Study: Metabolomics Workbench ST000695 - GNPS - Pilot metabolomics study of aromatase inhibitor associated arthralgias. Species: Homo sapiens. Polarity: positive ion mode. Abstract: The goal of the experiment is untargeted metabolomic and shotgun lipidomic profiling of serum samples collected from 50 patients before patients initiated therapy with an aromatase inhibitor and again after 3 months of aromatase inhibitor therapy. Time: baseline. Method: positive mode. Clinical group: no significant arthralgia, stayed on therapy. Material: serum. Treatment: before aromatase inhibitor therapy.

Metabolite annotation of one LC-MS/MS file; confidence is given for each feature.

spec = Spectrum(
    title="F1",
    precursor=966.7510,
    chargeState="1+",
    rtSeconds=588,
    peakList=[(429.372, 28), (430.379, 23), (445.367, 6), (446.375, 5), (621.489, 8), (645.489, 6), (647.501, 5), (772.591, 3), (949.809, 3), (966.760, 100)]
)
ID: Level 3: TG 60:13 | C63H96O6 | [M+NH4]+. Only the total of carbons and double bonds is known.
Peaks:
  966.760 precursor
  772.591 C50H78NO5+
  647.501 C43H67O4+
  645.489 C43H65O4+
  621.489 C41H65O4+
  446.375 C29H50O3+•
  445.367 C29H49O3+
  430.379 C29H50O2+•
  429.372 C29H49O2+

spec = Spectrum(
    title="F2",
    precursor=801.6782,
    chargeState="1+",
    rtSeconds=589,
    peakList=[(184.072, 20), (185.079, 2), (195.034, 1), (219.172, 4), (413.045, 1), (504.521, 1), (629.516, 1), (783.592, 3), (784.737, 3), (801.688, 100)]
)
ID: Level 3: SM 41:1;O2 | C46H93N2O6P | [M+H]+.
Peaks:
  801.688 precursor
  219.172 C10H23N2O3+
  184.072 C5H15NO4P+

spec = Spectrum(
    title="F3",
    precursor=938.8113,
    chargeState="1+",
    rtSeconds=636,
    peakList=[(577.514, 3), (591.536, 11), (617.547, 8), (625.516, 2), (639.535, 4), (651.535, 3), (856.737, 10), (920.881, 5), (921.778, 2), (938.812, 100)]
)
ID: The ion is C60H108NO6+. Class: Glycerolipids. Confidence 0.99.
Peaks:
  938.812 precursor
  856.737 C54H98NO6+
  651.535 C43H71O4+
  639.535 C42H71O4+
  625.516 C41H69O4+
  591.536 C38H71O4+

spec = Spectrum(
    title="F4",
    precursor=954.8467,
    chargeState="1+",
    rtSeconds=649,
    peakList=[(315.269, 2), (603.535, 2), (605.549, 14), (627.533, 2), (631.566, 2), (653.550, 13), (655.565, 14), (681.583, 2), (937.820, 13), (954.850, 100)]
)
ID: Level 3: TG 58:5 | C61H108O6 | [M+NH4]+.
Peaks:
  954.850 precursor
  937.820 C61H109O6+
  681.583 C45H77O4+
  655.565 C43H75O4+
  653.550 C43H73O4+
  631.566 C41H75O4+
  627.533 C41H71O4+
  605.549 C39H73O4+
  603.535 C39H71O4+
  315.269 C22H35O+

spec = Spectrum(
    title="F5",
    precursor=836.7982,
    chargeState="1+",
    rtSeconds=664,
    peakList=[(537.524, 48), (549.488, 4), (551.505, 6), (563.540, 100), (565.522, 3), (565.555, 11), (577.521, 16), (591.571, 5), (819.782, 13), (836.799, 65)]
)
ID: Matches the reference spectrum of TG O-50:1: C53H102O5, ion [M+NH4]+. (ether triacylglycerol).
Peaks:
  836.799 precursor
  819.782 C53H103O5+
  565.555 C37H73O3+
  563.540 C37H71O3+
  551.505 C35H67O4+
  537.524 C35H69O3+

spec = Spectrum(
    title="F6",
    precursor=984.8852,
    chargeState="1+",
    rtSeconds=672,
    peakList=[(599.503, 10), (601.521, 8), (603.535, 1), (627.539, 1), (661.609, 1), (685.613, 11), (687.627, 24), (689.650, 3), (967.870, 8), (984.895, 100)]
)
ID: Ion C63H118NO6+, likely [M+NH4]+ of C63H114O6; structure open. Class: Glycerolipids. Confidence 1.00.
Peaks:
  984.895 precursor
  967.870 C63H115O6+
  689.650 C45H85O4+
  687.627 C45H83O4+
  685.613 C45H81O4+
  627.539 C41H71O4+
  603.535 C39H71O4+
  601.521 C39H69O4+
  599.503 C39H67O4+

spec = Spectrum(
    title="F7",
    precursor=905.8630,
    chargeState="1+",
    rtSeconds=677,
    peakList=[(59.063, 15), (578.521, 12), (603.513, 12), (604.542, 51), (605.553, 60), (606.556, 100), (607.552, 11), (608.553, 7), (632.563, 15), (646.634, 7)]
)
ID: The ion is C57H113N2O5+. This ion alone may not settle the call. Confidence 0.96.
Peaks:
  605.553 C39H73O4+
  604.542 C39H72O4+•
